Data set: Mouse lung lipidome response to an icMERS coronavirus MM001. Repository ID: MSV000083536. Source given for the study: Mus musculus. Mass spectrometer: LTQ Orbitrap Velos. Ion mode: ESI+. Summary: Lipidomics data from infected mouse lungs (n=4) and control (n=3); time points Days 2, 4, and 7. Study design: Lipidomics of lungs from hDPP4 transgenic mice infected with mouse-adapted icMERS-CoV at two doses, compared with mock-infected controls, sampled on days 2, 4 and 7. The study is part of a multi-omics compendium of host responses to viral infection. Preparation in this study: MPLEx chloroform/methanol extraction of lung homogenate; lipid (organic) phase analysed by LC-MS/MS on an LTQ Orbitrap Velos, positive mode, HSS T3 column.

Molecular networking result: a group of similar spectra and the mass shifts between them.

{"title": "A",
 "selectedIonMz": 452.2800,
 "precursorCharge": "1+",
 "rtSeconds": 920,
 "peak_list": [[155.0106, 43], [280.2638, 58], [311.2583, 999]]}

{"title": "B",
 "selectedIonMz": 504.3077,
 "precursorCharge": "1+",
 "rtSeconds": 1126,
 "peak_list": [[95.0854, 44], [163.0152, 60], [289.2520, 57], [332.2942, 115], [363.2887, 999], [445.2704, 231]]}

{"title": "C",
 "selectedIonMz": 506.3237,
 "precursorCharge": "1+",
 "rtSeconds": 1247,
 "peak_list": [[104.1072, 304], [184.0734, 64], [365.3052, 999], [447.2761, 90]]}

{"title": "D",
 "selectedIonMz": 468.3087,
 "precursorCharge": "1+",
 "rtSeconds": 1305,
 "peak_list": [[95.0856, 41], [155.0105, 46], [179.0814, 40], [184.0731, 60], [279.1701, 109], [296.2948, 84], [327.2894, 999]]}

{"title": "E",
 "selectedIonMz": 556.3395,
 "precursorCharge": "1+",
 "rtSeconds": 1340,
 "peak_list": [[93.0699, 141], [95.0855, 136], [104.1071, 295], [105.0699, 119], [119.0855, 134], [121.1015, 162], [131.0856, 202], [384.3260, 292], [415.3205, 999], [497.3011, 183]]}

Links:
E vs B: delta m/z 52.0318, +C4H4
C vs B: delta m/z 2.0160, +H2
B vs D: delta m/z 35.9990, +C3
C vs A: delta m/z 54.0437, +C4H6

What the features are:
B: Lipid: LPE 20:3 (C25H46NO7P, [M+H]+).
E: Composition C29H51NO7P+; not identified further. Class: Glycerophospholipids.
C: Composition C25H49NO7P+; not identified further. Class: Glycerophospholipids.
D: Composition C22H47NO7P+; not identified further. Class: Glycerophospholipids.
A: Composition C21H43NO7P+; not identified further. Class: Glycerophospholipids.
